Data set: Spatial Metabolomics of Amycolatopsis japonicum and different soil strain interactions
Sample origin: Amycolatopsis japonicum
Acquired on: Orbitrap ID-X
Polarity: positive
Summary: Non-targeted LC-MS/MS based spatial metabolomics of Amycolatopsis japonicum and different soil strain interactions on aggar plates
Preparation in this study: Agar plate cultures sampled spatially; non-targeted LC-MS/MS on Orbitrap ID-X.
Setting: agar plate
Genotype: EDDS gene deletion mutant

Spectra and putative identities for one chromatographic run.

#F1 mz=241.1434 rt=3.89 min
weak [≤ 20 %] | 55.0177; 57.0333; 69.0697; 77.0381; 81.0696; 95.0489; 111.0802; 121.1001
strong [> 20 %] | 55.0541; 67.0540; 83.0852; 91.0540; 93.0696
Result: Ion C13H21O4+, likely [M+H]+ of C13H20O4; structure open.
Peak formulas, by exact mass: 55.0177 C3H3O+; 55.0541 C4H7+; 57.0333 C3H5O+; 67.0540 C5H7+; 69.0697 C5H9+; 77.0381 C6H5+; 81.0696 C6H9+; 83.0852 C6H11+; 91.0540 C7H7+; 93.0696 C7H9+; 95.0489 C6H7O+; 111.0802 C7H11O+; 121.1001 C9H13+

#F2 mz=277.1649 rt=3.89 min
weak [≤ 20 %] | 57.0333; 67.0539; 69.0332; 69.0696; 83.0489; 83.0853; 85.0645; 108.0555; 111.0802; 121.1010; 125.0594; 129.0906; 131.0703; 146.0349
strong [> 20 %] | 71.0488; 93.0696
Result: Ion C13H25O6+, likely [M+H]+ of C13H24O6; structure open.
Peak formulas, by exact mass: 57.0333 C3H5O+; 67.0539 C5H7+; 69.0332 C4H5O+; 69.0696 C5H9+; 71.0488 C4H7O+; 83.0489 C5H7O+; 83.0853 C6H11+; 85.0645 C5H9O+; 93.0696 C7H9+; 111.0802 C7H11O+; 121.1010 C9H13+; 125.0594 C7H9O2+; 129.0906 C7H13O2+; 131.0703 C6H11O3+
Candidates for C13H24O6 [M+H]+, with the chance of each: 0.09 ascr#1, CC(CCCCC(=O)O)OC1OC(C)C(O)CC1O; 0.04 CC1CC(O)C(OC2CC(O)C(O)C(C)O2)C(C)O1; 0.03 oscr#1, CC1OC(OCCCCCCC(=O)O)C(O)CC1O; 0.03 CC1CC(OC2CC(O)C(O)C(C)O2)C(O)C(C)O1; 0.81 none of these

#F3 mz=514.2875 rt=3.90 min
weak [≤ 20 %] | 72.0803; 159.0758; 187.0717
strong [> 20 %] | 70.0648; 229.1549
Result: Composition C23H40N5O8+; not identified further.
Peak formulas, by exact mass: 70.0648 C4H8N+; 72.0803 C4H10N+; 159.0758 C6H11N2O3+; 187.0717 C7H11N2O4+; 229.1549 C11H21N2O3+

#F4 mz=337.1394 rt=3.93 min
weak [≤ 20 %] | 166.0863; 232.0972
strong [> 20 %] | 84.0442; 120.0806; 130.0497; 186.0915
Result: Ion C16H21N2O6+, likely [M+H]+ of C16H20N2O6; structure open.
Peak formulas, by exact mass: 84.0442 C4H6NO+; 120.0806 C8H10N+; 130.0497 C5H8NO3+; 166.0863 C9H12NO2+; 186.0915 C12H12NO+; 232.0972 C13H14NO3+
Candidates for C16H20N2O6 [M+H]+, with the chance of each: 0.19 CC(=O)NC(CCC(=O)NC(Cc1ccccc1)C(=O)O)C(=O)O (in silico); 0.81 none of these

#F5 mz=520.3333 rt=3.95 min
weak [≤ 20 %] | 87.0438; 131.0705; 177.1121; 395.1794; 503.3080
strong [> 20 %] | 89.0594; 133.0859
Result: C22H46O12, seen as [M+NH4]+. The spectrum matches undecaethylene glycol, C(COCCOCCOCCOCCOCCOCCOCCO)OCCOCCOCCO (MSI level 2).
Peak formulas, by exact mass: 87.0438 C4H7O2+; 89.0594 C4H9O2+ (piece *CCOCCO); 131.0705 C6H11O3+; 133.0859 C6H13O3+ (piece *CCOCCOCCO); 177.1121 C8H17O4+ (piece *CCOCCOCCOCCO)
